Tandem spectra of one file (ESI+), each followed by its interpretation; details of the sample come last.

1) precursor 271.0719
226.0737;100 [C13H10N2O2+•] / 253.0607;19 [C14H9N2O3+ (H2O lost)] / 138.0553;17 / 231.0742;16 / 227.0770;14 / 72.0811;7 / 183.0923;6 [C12H11N2+ (C2O4 lost)] / 148.1122;5 / 120.0446;5 [C7H6NO+ (C7H5NO3 lost)] / 116.0709;5 / 166.0656;5 [C12H8N+ (C2H3NO4 lost)] / 230.0424;4 / 271.0706;4 [C14H11N2O4+ precursor] / 86.0965;4 / 73.0287;4 / 127.0392;4 / 225.0658;3 / 254.0648;3 / 255.0767;3 / 209.0712;3 / 84.0809;2 / 139.0586;2
Ion C14H11N2O4+, likely [M+H]+ of C14H10N2O4; structure open. RT 0.8 min.

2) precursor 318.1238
318.1237;100 [C19H16N3O2+ precursor] / 300.1132;29 [C19H14N3O+ (H2O lost)] / 272.1182;18 [C18H14N3+ (CH2O2 lost)] / 255.0917;17 [C18H11N2+ (CH5NO2 lost)] / 256.0995;11 [C18H12N2+•] / 173.1287;10 / 86.0965;9 / 273.1246;8 / 301.1168;8 / 274.1337;8 [C18H16N3+ (CO2 lost)] / 257.1074;7 [C18H13N2+ (CH3NO2 lost)] / 181.0762;6 [C12H9N2+ (C7H7NO2 lost)] / 287.1055;6 [C18H13N3O+•] / 201.1240;5 / 116.0708;5 / 72.0810;4 / 141.0663;4 [C6H9N2O2+ (C13H7N lost)] / 158.0924;4 / 107.0605;4 [C6H7N2+] / 161.0921;4 / 120.0446;4 [C7H6NO+ (C12H10N2O lost)] / 132.1024;4
Ion formula C19H16N3O2+; adduct and structure open. RT 0.7 min.

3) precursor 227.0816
227.0816;100 [C13H11N2O2+ precursor] / 166.0653;66 [C12H8N+ (CH3NO2 lost)] / 182.0844;57 [C12H10N2+•] / 183.0925;45 [C12H11N2+ (CO2 lost)] / 116.0708;14 / 181.0763;14 [C12H9N2+ (CH2O2 lost)] / 209.0713;12 [C13H9N2O+ (H2O lost)] / 70.0655;11 / 167.0733;8 [C12H9N+•] / 86.0965;8 / 184.0954;6 / 167.0683;6 / 184.0762;5 [C12H10NO+ (HNCO lost)] / 185.0714;4 [C11H9N2O+ (C2H2O lost)] / 196.0637;4 / 211.0869;3 / 185.1076;3 / 156.0809;2 / 84.0445;2 / 168.0819;2 / 100.1122;2 / 210.0750;2
Ion C13H11N2O2+, likely [M+H]+ of C13H10N2O2; structure open. Class: Indoles and derivatives. RT 0.7 min.
Chance of each structure for C13H10N2O2 [M+H]+: 0.14 3,6-dihydroazepino[4,5-b]indole-9-carboxylic acid, O=C(O)c1ccc2[nH]c3c(c2c1)C=CNC=C3; 0.07 Nc1ccc2[nH]c3ccc(C(=O)O)cc3c2c1 (in silico); 0.06 7-amino-9H-carbazole-2-carboxylic acid, Nc1ccc2c(c1)[nH]c1cc(C(=O)O)ccc12; 0.05 1-amino-9H-carbazole-3-carboxylic acid, Nc1cc(C(=O)O)cc2c1[nH]c1ccccc12; 0.68 other

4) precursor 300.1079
138.0553;100 [C7H8NO2+ (C6H10O5 lost)] / 85.0285;37 [C4H5O2+] / 162.0549;36 [C9H8NO2+ (C4H10O5 lost)] / 180.0657;31 [C9H10NO3+ (C4H8O4 lost)] / 118.0653;26 [C8H8N+ (C5H10O7 lost)] / 150.0551;21 [C8H8NO2+ (C5H10O5 lost)] / 120.0446;18 [C7H6NO+ (C6H12O6 lost)] / 246.0760;17 [C13H12NO4+ (3 H2O lost)] / 204.0657;15 [C11H10NO3+ (C2H8O4 lost)] / 144.0446;12 [C9H6NO+ (C4H12O6 lost)] / 264.0867;12 / 216.0656;10 / 94.0652;10 / 97.0285;10 / 282.0973;9 / 103.0390;8 / 139.0585;8 / 127.0392;7 / 174.0552;6 / 136.0761;5 / 61.0288;5 / 69.0338;4 [C4H5O+]
C13H17NO7, [M+H]+: N-(4-carboxyphenyl)hexopyranosylamine or an isomer (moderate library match). C1(Nc2ccc(C(=O)O)cc2)OC(CO)C(O)C(O)C1O. Class: Benzene and substituted derivatives. RT 0.4 min.

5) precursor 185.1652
145.1339;100 [C7H17N2O+ (C3H4 lost)] / 86.0966;81 [C5H12N+ (C5H9NO lost)] / 128.1073;80 [C7H14NO+ (C3H7N lost)] / 126.0917;22 [C7H12NO+ (C3H9N lost)] / 185.1653;11 [C10H21N2O+ precursor] / 168.1386;11 [C10H18NO+ (NH3 lost)] / 72.0448;7 [C3H6NO+ (C7H15N lost)] / 125.1077;6 [C7H13N2+ (C3H8O lost)] / 112.0760;6 [C6H10NO+ (C4H11N lost)] / 69.0703;4 [C5H9+ (C5H12N2O lost)] / 169.1337;3 / 114.0916;3 / 143.1183;3 / 131.1183;3 / 55.0548;3 / 100.0758;2 / 98.0602;2 / 103.1232;2
Ion formula probably C10H21N2O+. RT 0.7 min.

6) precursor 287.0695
184.0432;100 [C8H10NO2S+ (C3H5NO3 lost)] / 287.0694;68 [C11H15N2O5S+ precursor] / 154.0502;32 [C7H8NO3+ (C4H7NO2S lost)] / 259.0749;22 [C10H15N2O4S+ (CO lost)] / 73.0288;20 [C3H5O2+] / 126.0553;14 [C6H8NO2+ (C5H7NO3S lost)] / 138.0377;12 [C7H8NS+ (C4H7NO5 lost)] / 197.0714;12 / 241.0641;10 [C10H13N2O3S+ (CH2O2 lost)] / 185.0469;8 / 268.0818;8 / 136.0397;8 [C7H6NO2+ (C4H9NO3S lost)] / 178.0501;8 [C9H8NO3+ (C2H7NO2S lost)] / 269.0590;7 [C11H13N2O4S+ (H2O lost)] / 156.0481;7 [C7H10NOS+ (C4H5NO4 lost)] / 208.0606;7 [C10H10NO4+ (CH5NOS lost)] / 72.0811;6 [C4H10N+] / 115.0217;5 [C5H7OS+ (C6H8N2O4 lost)] / 98.0601;5 [C5H8NO+ (C6H7NO4S lost)] / 155.0533;5 / 138.0553;5 [C7H8NO2+ (C4H7NO3S lost)] / 86.0965;4 [C5H12N+]
Ion formula C11H15N2O5S+; adduct and structure open. RT 0.7 min.

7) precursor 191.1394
128.0709;100 [C6H10NO2+ (C2H9NO lost)] / 146.0815;43 [C6H12NO3+ (C2H7N lost)] / 90.0550;35 [C3H8NO2+ (C5H11NO lost)] / 119.0494;9 / 86.0602;7 [C4H8NO+ (C4H11NO2 lost)] / 72.0447;6 [C3H6NO+ (C5H13NO2 lost)] / 129.0742;6 / 144.1022;5 [C7H14NO2+ (CH5NO lost)] / 120.0446;4 / 57.0339;4 / 86.0966;4 / 147.0849;3 / 81.0337;3 / 144.1385;3 / 133.0891;3 / 136.0761;2 / 116.0709;2
Ion C8H19N2O3+, likely [M+NH4]+ of C8H15NO3; structure open. RT 0.4 min.

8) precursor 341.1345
252.0868;100 [C12H14NO5+ (C3H7NO2 lost)] / 120.0447;45 [C7H6NO+] / 253.0903;14 / 121.0480;3 / 341.1346;2 [C15H21N2O7+ precursor]
Ion C15H21N2O7+, likely [M+H]+ of C15H20N2O7; structure open. Class: Benzene and substituted derivatives. RT 0.5 min.
Chance of each structure for C15H20N2O7 [M+H]+: 0.15 CC(NC(=O)c1ccc(NC2OCC(O)C(O)C2O)cc1)C(=O)O (in silico); 0.03 O=C(O)CCNC(=O)c1ccc(NC2OCC(O)C(O)C2O)cc1 (in silico); 0.82 other

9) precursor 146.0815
90.0550;100 [C3H8NO2+ (C3H4O lost)] / 128.0708;90 [C6H10NO2+ (H2O lost)] / 72.0447;44 [C3H6NO+ (C3H6O2 lost)] / 86.0601;27 [C4H8NO+ (C2H4O2 lost)] / 57.0340;26 [C3H5O+ (C3H7NO2 lost)] / 129.0741;6 / 87.0441;6 / 86.0965;5 / 128.1071;5 / 74.0603;4 [C3H8NO+ (C3H4O2 lost)] / 146.0814;4 [C6H12NO3+ precursor] / 91.0583;4 / 60.0812;3 / 84.0445;3 / 55.0183;2 [C3H3O+ (C3H9NO2 lost)] / 72.0810;2 / 100.0757;2 [C5H10NO+ (CH2O2 lost)]
Level 3: related to the [M+H]+ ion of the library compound, CCCCC(=O)NCCC(=O)O, with -C2H4 (-28.0313 Da). That gives C6H11NO3 ([M+H]+). The link is tentative. May be an in-source fragment of scan 7. RT 0.4 min.

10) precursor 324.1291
145.0499;100 [C6H9O4+ (C6H13NO5 lost)] / 120.0446;93 / 99.0441;83 [C5H7O2+] / 118.0864;76 / 69.0339;34 [C4H5O+] / 114.0664;23 / 101.0599;23 [C5H9O2+] / 83.0493;22 [C5H7O+] / 136.0761;20 / 209.0926;19 / 70.0655;17 / 117.0549;16 [C5H9O3+] / 127.0392;15 [C6H7O3+ (C6H15NO6 lost)] / 84.0810;14 / 86.0966;14 / 116.0708;11 / 115.0697;10 / 72.0811;10 / 85.0286;10 [C4H5O2+] / 110.0714;8 / 81.0337;8 [C5H5O+] / 207.1134;7
Ion formula C12H22NO9+; adduct and structure open. RT 0.5 min.

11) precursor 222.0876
134.0604;100 [C8H8NO+ (C2H4N2O2 lost)] / 222.0874;96 [C10H12N3O3+ precursor] / 204.0771;41 [C10H10N3O2+ (H2O lost)] / 120.0446;24 [C7H6NO+ (C3H6N2O2 lost)] / 212.0234;24 / 177.0661;17 [C9H9N2O2+ (CH3NO lost)] / 135.0636;8 / 205.0801;4 / 194.0135;4 / 155.9749;3 / 163.0503;3 / 200.9729;3 / 56.9653;3 / 216.0448;3 / 178.1230;3 / 138.0552;3 / 182.0790;2 / 160.1121;2 / 198.0347;2 / 218.0405;2 / 81.0336;2 / 120.0811;2
Ion formula C10H12N3O3+; adduct and structure open. RT 0.8 min.
Chance of each structure for C10H11N3O3 [M+H]+: 0.16 phorbatopsin B, NC1=NC(=O)C(C(O)c2ccc(O)cc2)N1; 0.03 CN1C(=Cc2ccc(CO)o2)C(=O)N=C1N (in silico); 0.81 other

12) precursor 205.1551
142.0866;100 [C7H12NO2+ (C2H9NO lost)] / 90.0550;76 [C3H8NO2+ (C6H13NO lost)] / 160.0970;58 [C7H14NO3+ (C2H7N lost)] / 72.0447;10 [C3H6NO+ (C6H15NO2 lost)] / 71.0495;9 [C4H7O+ (C5H14N2O2 lost)] / 143.0900;6 / 108.0446;6 [C6H6NO+ (C3H15NO2 lost)] / 161.1004;5 / 100.0758;5 [C5H10NO+ (C4H11NO2 lost)] / 120.0811;2
Ion C9H21N2O3+, likely [M+NH4]+ of C9H17NO3; structure open. RT 0.7 min.

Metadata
Sample origin: Homo sapiens
Mass spectrometer: Q Exactive
Study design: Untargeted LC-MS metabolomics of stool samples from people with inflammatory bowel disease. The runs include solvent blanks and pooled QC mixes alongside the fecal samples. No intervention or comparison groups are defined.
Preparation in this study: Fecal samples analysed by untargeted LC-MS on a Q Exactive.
Material: feces
Clinical group: inflammatory bowel disease
Dataset: IBD Stool Samples Metabolomics
MassIVE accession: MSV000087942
